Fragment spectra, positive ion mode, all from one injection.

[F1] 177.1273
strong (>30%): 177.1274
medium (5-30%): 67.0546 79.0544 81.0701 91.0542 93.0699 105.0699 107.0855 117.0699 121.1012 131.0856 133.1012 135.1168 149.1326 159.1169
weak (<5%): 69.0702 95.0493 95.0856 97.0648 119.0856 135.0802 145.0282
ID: Composition C12H17O+; not identified further. Estimated probability 1.00. tR 4.4 min.
Peak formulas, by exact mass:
  67.0546 C5H7+
  69.0702 C5H9+
  79.0544 C6H7+
  81.0701 C6H9+
  91.0542 C7H7+
  93.0699 C7H9+
  95.0493 C6H7O+
  95.0856 C7H11+
  97.0648 C6H9O+
  105.0699 C8H9+
  107.0855 C8H11+
  117.0699 C9H9+
  119.0856 C9H11+
  131.0856 C10H11+
  135.0802 C9H11O+
  149.1326 C11H17+
  159.1169 C12H15+
  177.1274 C12H17O+ (precursor)

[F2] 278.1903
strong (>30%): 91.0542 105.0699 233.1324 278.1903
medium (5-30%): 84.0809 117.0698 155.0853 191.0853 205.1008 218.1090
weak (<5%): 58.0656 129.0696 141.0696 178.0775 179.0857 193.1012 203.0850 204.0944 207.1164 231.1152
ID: C20H23N, seen as [M+H]+. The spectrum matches Amitriptyline, CN(C)CCC=C1c2ccccc2CCc2ccccc21 (MSI level 2). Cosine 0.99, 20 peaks. tR 4.4 min.
Peak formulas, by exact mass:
  58.0656 C3H8N+ dimethyliminium
  84.0809 C5H10N+
  91.0542 C7H7+ benzyl/tropylium
  105.0699 C8H9+
  117.0698 C9H9+
  129.0696 C10H9+
  141.0696 C11H9+
  155.0853 C12H11+
  179.0857 C14H11+
  191.0853 C15H11+
  193.1012 C15H13+
  205.1008 C16H13+
  207.1164 C16H15+
  218.1090 C17H14+•
  233.1324 C18H17+
  278.1903 C20H24N+ (precursor)

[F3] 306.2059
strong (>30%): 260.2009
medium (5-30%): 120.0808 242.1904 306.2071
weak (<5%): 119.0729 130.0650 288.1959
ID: Tentative composition C18H28NO3+. Estimated probability 0.59. tR 4.5 min.
Candidates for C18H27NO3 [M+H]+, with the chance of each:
  CCCCCC(O)C=CCNC(Cc1ccccc1)C(=O)O 19%
  other 81%
Peak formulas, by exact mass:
  120.0808 C8H10N+
  242.1904 C17H24N+
  260.2009 C17H26NO+
  306.2071 C18H28NO3+ (precursor)

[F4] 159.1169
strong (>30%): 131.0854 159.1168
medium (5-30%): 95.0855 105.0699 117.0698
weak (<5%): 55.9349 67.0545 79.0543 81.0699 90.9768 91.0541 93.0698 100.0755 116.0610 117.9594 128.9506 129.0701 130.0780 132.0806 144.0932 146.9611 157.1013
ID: Composition C12H15+; not identified further. Estimated probability 1.00. tR 4.5 min.
Peak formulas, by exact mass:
  67.0545 C5H7+
  79.0543 C6H7+
  81.0699 C6H9+
  91.0541 C7H7+
  93.0698 C7H9+
  95.0855 C7H11+
  105.0699 C8H9+
  117.0698 C9H9+
  131.0854 C10H11+
  144.0932 C11H12+•
  159.1168 C12H15+ (precursor)

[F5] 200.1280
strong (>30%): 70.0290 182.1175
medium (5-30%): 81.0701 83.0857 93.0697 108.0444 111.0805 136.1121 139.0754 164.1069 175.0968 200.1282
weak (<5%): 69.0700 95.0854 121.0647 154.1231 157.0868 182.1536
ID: Composition C10H18NO3+; not identified further. Estimated probability 0.99. tR 4.5 min.
Peak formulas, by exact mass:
  70.0290 C3H4NO+
  81.0701 C6H9+
  83.0857 C6H11+
  93.0697 C7H9+
  95.0854 C7H11+
  108.0444 C6H6NO+
  111.0805 C7H11O+
  136.1121 C9H14N+
  139.0754 C8H11O2+
  164.1069 C10H14NO+
  182.1175 C10H16NO2+
  200.1282 C10H18NO3+ (precursor)

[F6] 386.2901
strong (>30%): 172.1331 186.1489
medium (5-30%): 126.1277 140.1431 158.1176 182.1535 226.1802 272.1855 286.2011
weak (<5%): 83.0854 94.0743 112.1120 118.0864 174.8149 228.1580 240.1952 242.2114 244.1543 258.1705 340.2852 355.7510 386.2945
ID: Composition C21H40NO5+; not identified further. Estimated probability 0.97. tR 4.5 min.
Peak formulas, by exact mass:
  112.1120 C7H14N+
  126.1277 C8H16N+
  140.1431 C9H18N+
  158.1176 C8H16NO2+
  172.1331 C9H18NO2+
  182.1535 C11H20NO+
  186.1489 C10H20NO2+
  226.1802 C13H24NO2+
  240.1952 C14H26NO2+
  242.2114 C14H28NO2+
  244.1543 C12H22NO4+
  272.1855 C14H26NO4+
  286.2011 C15H28NO4+
  386.2945 C21H40NO5+ (precursor)

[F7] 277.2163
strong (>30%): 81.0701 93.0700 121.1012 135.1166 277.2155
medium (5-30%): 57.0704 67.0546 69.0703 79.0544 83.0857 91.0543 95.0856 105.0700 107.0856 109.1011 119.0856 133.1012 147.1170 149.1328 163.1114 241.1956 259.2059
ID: Composition C18H29O2+; not identified further. Estimated probability 1.00. tR 4.5 min.
Peak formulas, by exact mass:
  57.0704 C4H9+
  67.0546 C5H7+
  69.0703 C5H9+
  79.0544 C6H7+
  81.0701 C6H9+
  83.0857 C6H11+
  91.0543 C7H7+
  93.0700 C7H9+
  95.0856 C7H11+
  105.0700 C8H9+
  107.0856 C8H11+
  109.1011 C8H13+
  119.0856 C9H11+
  147.1170 C11H15+
  149.1328 C11H17+
  163.1114 C11H15O+
  241.1956 C18H25+
  259.2059 C18H27O+
  277.2155 C18H29O2+ (precursor)

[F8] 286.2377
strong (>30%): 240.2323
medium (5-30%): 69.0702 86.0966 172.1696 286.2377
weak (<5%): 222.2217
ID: C16H32NO3+; most likely C16H31NO3 as [M+H]+. No structure assigned. Estimated probability 0.96. tR 4.6 min.
Peak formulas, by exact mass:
  69.0702 C5H9+
  86.0966 C5H12N+
  172.1696 C10H22NO+
  222.2217 C15H28N+
  240.2323 C15H30NO+
  286.2377 C16H32NO3+ (precursor)

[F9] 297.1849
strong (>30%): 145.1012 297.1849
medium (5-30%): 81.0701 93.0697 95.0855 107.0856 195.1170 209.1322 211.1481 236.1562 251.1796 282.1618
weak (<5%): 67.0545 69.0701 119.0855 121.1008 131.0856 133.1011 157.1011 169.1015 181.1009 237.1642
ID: Composition C20H25O2+; not identified further. Estimated probability 1.00. tR 4.6 min.
Peak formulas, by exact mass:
  67.0545 C5H7+
  69.0701 C5H9+
  81.0701 C6H9+
  93.0697 C7H9+
  95.0855 C7H11+
  107.0856 C8H11+
  119.0855 C9H11+
  131.0856 C10H11+
  145.1012 C11H13+
  157.1011 C12H13+
  169.1015 C13H13+
  181.1009 C14H13+
  195.1170 C15H15+
  209.1322 C16H17+
  211.1481 C16H19+
  236.1562 C18H20+•
  237.1642 C18H21+
  251.1796 C19H23+
  282.1618 C19H22O2+•
  297.1849 C20H25O2+ (precursor)

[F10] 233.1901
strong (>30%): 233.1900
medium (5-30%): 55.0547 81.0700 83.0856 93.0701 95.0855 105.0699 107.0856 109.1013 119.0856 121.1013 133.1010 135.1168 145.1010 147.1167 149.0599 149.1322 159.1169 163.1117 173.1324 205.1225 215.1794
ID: Composition C16H25O+; not identified further. Estimated probability 1.00. tR 4.6 min.
Peak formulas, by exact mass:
  55.0547 C4H7+
  81.0700 C6H9+
  83.0856 C6H11+
  93.0701 C7H9+
  95.0855 C7H11+
  105.0699 C8H9+
  107.0856 C8H11+
  109.1013 C8H13+
  119.0856 C9H11+
  145.1010 C11H13+
  147.1167 C11H15+
  149.1322 C11H17+
  159.1169 C12H15+
  163.1117 C11H15O+
  173.1324 C13H17+
  215.1794 C16H23+
  233.1900 C16H25O+ (precursor)

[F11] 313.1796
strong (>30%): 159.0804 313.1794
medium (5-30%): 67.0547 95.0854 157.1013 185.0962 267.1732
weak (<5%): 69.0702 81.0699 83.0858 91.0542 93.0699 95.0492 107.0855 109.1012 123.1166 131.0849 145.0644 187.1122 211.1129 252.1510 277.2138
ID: Composition C20H25O3+; not identified further. Estimated probability 0.99. tR 4.7 min.
Peak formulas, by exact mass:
  67.0547 C5H7+
  69.0702 C5H9+
  81.0699 C6H9+
  83.0858 C6H11+
  91.0542 C7H7+
  93.0699 C7H9+
  95.0492 C6H7O+
  95.0854 C7H11+
  107.0855 C8H11+
  109.1012 C8H13+
  123.1166 C9H15+
  131.0849 C10H11+
  145.0644 C10H9O+
  157.1013 C12H13+
  159.0804 C11H11O+
  185.0962 C13H13O+
  187.1122 C13H15O+
  313.1794 C20H25O3+ (precursor)

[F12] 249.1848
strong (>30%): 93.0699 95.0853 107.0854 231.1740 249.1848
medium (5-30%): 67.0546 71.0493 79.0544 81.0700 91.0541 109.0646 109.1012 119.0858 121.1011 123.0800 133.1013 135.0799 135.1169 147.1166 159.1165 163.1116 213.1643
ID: Composition C16H25O2+; not identified further. Estimated probability 1.00. tR 4.7 min.
Peak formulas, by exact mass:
  67.0546 C5H7+
  71.0493 C4H7O+
  79.0544 C6H7+
  81.0700 C6H9+
  91.0541 C7H7+
  93.0699 C7H9+
  95.0853 C7H11+
  107.0854 C8H11+
  109.0646 C7H9O+
  109.1012 C8H13+
  119.0858 C9H11+
  123.0800 C8H11O+
  135.0799 C9H11O+
  147.1166 C11H15+
  159.1165 C12H15+
  163.1116 C11H15O+
  213.1643 C16H21+
  231.1740 C16H23O+
  249.1848 C16H25O2+ (precursor)

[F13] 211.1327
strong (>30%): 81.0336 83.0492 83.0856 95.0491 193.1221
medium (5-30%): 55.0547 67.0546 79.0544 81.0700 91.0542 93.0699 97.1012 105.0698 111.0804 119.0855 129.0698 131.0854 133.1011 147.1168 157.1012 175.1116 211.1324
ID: Composition C12H19O3+; not identified further. Estimated probability 1.00. tR 4.7 min.
Peak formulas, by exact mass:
  55.0547 C4H7+
  67.0546 C5H7+
  79.0544 C6H7+
  81.0336 C5H5O+
  81.0700 C6H9+
  83.0492 C5H7O+
  83.0856 C6H11+
  91.0542 C7H7+
  93.0699 C7H9+
  95.0491 C6H7O+
  97.1012 C7H13+
  105.0698 C8H9+
  111.0804 C7H11O+
  119.0855 C9H11+
  129.0698 C10H9+
  131.0854 C10H11+
  147.1168 C11H15+
  157.1012 C12H13+
  175.1116 C12H15O+
  193.1221 C12H17O2+
  211.1324 C12H19O3+ (precursor)

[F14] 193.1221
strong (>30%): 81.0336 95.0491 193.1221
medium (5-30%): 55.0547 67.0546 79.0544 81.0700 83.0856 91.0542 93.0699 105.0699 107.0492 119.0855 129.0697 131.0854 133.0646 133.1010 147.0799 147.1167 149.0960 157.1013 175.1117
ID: Composition C12H17O2+; not identified further. Estimated probability 1.00. Possibly an in-source product of F13. tR 4.7 min.
Peak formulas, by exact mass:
  55.0547 C4H7+
  67.0546 C5H7+
  79.0544 C6H7+
  81.0336 C5H5O+
  81.0700 C6H9+
  83.0856 C6H11+
  91.0542 C7H7+
  93.0699 C7H9+
  95.0491 C6H7O+
  105.0699 C8H9+
  107.0492 C7H7O+
  119.0855 C9H11+
  129.0697 C10H9+
  131.0854 C10H11+
  133.0646 C9H9O+
  147.0799 C10H11O+
  147.1167 C11H15+
  149.0960 C10H13O+
  157.1013 C12H13+
  175.1117 C12H15O+
  193.1221 C12H17O2+ (precursor)

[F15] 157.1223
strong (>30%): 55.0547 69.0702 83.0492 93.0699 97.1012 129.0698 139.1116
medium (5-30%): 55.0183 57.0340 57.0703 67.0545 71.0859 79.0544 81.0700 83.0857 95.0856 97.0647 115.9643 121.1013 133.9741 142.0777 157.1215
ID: C9H17O2+; most likely C9H16O2 as [M+H]+. No structure assigned. Estimated probability 0.93. tR 4.7 min.
Candidates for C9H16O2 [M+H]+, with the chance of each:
  Hept-trans-2-en-1-yl acetate, CCCCC=CCOC(C)=O 7%
  hex-2-en-1-yl propanoate, CCCC=CCOC(=O)CC 6%
  Delta-nonalactone, CCCCC1CCCC(=O)O1 4%
  Allyl hexanoate, C=CCOC(=O)CCCCC 3%
  other 80%
Peak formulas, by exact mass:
  55.0183 C3H3O+
  55.0547 C4H7+
  57.0340 C3H5O+
  57.0703 C4H9+
  67.0545 C5H7+
  69.0702 C5H9+
  71.0859 C5H11+
  79.0544 C6H7+
  81.0700 C6H9+
  83.0492 C5H7O+
  83.0857 C6H11+
  93.0699 C7H9+
  95.0856 C7H11+
  97.0647 C6H9O+
  97.1012 C7H13+
  139.1116 C9H15O+
  157.1215 C9H17O2+ (precursor)

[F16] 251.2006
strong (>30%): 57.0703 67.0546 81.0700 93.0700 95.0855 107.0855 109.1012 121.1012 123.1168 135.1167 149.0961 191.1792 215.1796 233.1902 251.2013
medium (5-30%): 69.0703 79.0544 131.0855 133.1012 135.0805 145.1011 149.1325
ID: C16H27O2+; most likely C16H26O2 as [M+H]+. No structure assigned. Estimated probability 0.70. tR 4.8 min.
Peak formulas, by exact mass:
  57.0703 C4H9+
  67.0546 C5H7+
  69.0703 C5H9+
  79.0544 C6H7+
  81.0700 C6H9+
  93.0700 C7H9+
  95.0855 C7H11+
  107.0855 C8H11+
  109.1012 C8H13+
  123.1168 C9H15+
  131.0855 C10H11+
  135.0805 C9H11O+
  149.0961 C10H13O+
  149.1325 C11H17+
  191.1792 C14H23+
  215.1796 C16H23+
  233.1902 C16H25O+
  251.2013 C16H27O2+ (precursor)

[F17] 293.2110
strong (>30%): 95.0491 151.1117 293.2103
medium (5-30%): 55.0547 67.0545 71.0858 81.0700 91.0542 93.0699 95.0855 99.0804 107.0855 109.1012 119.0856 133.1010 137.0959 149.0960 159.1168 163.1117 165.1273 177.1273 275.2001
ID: Composition C18H29O3+; not identified further. Estimated probability 1.00. tR 4.8 min.
Peak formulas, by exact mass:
  55.0547 C4H7+
  67.0545 C5H7+
  71.0858 C5H11+
  81.0700 C6H9+
  91.0542 C7H7+
  93.0699 C7H9+
  95.0491 C6H7O+
  95.0855 C7H11+
  99.0804 C6H11O+
  107.0855 C8H11+
  109.1012 C8H13+
  119.0856 C9H11+
  137.0959 C9H13O+
  149.0960 C10H13O+
  151.1117 C10H15O+
  159.1168 C12H15+
  163.1117 C11H15O+
  165.1273 C11H17O+
  177.1273 C12H17O+
  275.2001 C18H27O2+
  293.2103 C18H29O3+ (precursor)

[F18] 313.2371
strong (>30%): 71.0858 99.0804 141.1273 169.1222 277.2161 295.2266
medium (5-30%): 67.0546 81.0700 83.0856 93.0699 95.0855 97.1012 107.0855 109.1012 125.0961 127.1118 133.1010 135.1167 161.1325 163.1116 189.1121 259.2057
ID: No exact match. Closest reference: FA 18:2;O3 ([M+H-H2O]+ 311.2217), shifted by +2.0157 (+H2). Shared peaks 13, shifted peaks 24. That gives C18H33O4+. The formula is firmer than the structure. tR 4.8 min.
Peak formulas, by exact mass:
  67.0546 C5H7+
  71.0858 C5H11+
  81.0700 C6H9+
  83.0856 C6H11+
  93.0699 C7H9+
  95.0855 C7H11+
  97.1012 C7H13+
  99.0804 C6H11O+
  107.0855 C8H11+
  109.1012 C8H13+
  125.0961 C8H13O+
  127.1118 C8H15O+
  161.1325 C12H17+
  163.1116 C11H15O+
  259.2057 C18H27O+
  277.2161 C18H29O2+
  295.2266 C18H31O3+

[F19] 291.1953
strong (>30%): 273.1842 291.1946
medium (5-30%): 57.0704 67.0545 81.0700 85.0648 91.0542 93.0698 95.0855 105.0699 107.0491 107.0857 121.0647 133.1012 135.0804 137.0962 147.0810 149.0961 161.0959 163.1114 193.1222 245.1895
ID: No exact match. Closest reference: FA 18:4 ([M+H]+ 277.2162), shifted by +13.9793 (+O -H2). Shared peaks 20, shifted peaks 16. So [M+H]+ of C18H26O3. The scaffold is a hypothesis. tR 4.8 min.
Peak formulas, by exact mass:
  57.0704 C4H9+
  67.0545 C5H7+
  81.0700 C6H9+
  85.0648 C5H9O+
  91.0542 C7H7+
  93.0698 C7H9+
  95.0855 C7H11+
  105.0699 C8H9+
  107.0491 C7H7O+
  107.0857 C8H11+
  121.0647 C8H9O+
  135.0804 C9H11O+
  137.0962 C9H13O+
  147.0810 C10H11O+
  149.0961 C10H13O+
  161.0959 C11H13O+
  163.1114 C11H15O+
  193.1222 C12H17O2+
  273.1842 C18H25O2+
  291.1946 C18H27O3+ (precursor)

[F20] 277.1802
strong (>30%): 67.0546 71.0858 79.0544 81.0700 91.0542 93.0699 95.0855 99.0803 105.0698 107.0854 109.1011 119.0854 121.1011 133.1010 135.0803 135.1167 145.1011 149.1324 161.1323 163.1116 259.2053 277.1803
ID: Composition C17H25O3+; not identified further. Estimated probability 1.00. tR 4.8 min.
Peak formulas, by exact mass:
  67.0546 C5H7+
  71.0858 C5H11+
  79.0544 C6H7+
  81.0700 C6H9+
  91.0542 C7H7+
  93.0699 C7H9+
  95.0855 C7H11+
  99.0803 C6H11O+
  105.0698 C8H9+
  107.0854 C8H11+
  109.1011 C8H13+
  119.0854 C9H11+
  135.0803 C9H11O+
  145.1011 C11H13+
  149.1324 C11H17+
  161.1323 C12H17+
  163.1116 C11H15O+
  277.1803 C17H25O3+ (precursor)

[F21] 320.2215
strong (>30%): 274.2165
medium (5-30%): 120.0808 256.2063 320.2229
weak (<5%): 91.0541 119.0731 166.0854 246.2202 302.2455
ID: C19H30NO3+; most likely C19H29NO3 as [M+H]+. No structure assigned. Estimated probability 0.80. tR 4.9 min.
Peak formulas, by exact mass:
  120.0808 C8H10N+
  256.2063 C18H26N+
  274.2165 C18H28NO+
  320.2229 C19H30NO3+ (precursor)

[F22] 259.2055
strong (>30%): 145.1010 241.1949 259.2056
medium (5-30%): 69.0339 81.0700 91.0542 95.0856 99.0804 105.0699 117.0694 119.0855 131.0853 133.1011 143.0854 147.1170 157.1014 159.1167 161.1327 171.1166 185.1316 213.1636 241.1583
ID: Composition C18H27O+; not identified further. Class: Fatty Acyls. Estimated probability 1.00. tR 4.9 min.
Peak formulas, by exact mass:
  69.0339 C4H5O+
  81.0700 C6H9+
  91.0542 C7H7+
  95.0856 C7H11+
  99.0804 C6H11O+
  105.0699 C8H9+
  117.0694 C9H9+
  119.0855 C9H11+
  131.0853 C10H11+
  143.0854 C11H11+
  145.1010 C11H13+
  147.1170 C11H15+
  157.1014 C12H13+
  159.1167 C12H15+
  161.1327 C12H17+
  171.1166 C13H15+
  185.1316 C14H17+
  213.1636 C16H21+
  241.1949 C18H25+
  259.2056 C18H27O+ (precursor)

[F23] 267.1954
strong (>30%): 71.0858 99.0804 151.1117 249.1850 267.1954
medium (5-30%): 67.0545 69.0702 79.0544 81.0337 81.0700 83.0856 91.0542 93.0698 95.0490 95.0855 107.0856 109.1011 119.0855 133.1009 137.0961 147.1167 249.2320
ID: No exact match. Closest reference: FA 18:3;O ([M+H]+ 295.2268), shifted by -28.0313 (-C2H4). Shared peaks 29, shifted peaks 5. Formula C16H26O3, [M+H]+. Suggests C2H4 fewer (chain two carbons shorter). The formula is firmer than the structure. tR 4.9 min.
Peak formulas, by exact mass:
  67.0545 C5H7+
  69.0702 C5H9+
  71.0858 C5H11+
  79.0544 C6H7+
  81.0337 C5H5O+
  81.0700 C6H9+
  83.0856 C6H11+
  91.0542 C7H7+
  93.0698 C7H9+
  95.0490 C6H7O+
  95.0855 C7H11+
  99.0804 C6H11O+
  107.0856 C8H11+
  109.1011 C8H13+
  119.0855 C9H11+
  137.0961 C9H13O+
  147.1167 C11H15+
  151.1117 C10H15O+
  249.1850 C16H25O2+
  267.1954 C16H27O3+ (precursor)

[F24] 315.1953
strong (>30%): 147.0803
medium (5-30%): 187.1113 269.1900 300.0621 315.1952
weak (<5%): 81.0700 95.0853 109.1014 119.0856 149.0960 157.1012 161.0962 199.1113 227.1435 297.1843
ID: Composition C20H27O3+; not identified further. Estimated probability 1.00. tR 4.9 min.
Peak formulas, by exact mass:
  147.0803 C10H11O+
  187.1113 C13H15O+
  269.1900 C19H25O+
  315.1952 C20H27O3+ (precursor)

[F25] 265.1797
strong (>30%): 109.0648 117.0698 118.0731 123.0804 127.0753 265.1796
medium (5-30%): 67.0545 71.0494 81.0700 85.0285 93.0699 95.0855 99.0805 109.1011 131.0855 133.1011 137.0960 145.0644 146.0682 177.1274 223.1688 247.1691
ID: Composition C16H25O3+; not identified further. Estimated probability 1.00. tR 5.0 min.
Peak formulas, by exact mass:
  67.0545 C5H7+
  71.0494 C4H7O+
  81.0700 C6H9+
  85.0285 C4H5O2+
  93.0699 C7H9+
  95.0855 C7H11+
  99.0805 C6H11O+
  109.0648 C7H9O+
  109.1011 C8H13+
  117.0698 C9H9+
  123.0804 C8H11O+
  127.0753 C7H11O2+
  131.0855 C10H11+
  137.0960 C9H13O+
  145.0644 C10H9O+
  177.1274 C12H17O+
  223.1688 C14H23O2+
  247.1691 C16H23O2+
  265.1796 C16H25O3+ (precursor)

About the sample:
Source given for the study: environmental samples
Mass spectrometer: Q Exactive
Study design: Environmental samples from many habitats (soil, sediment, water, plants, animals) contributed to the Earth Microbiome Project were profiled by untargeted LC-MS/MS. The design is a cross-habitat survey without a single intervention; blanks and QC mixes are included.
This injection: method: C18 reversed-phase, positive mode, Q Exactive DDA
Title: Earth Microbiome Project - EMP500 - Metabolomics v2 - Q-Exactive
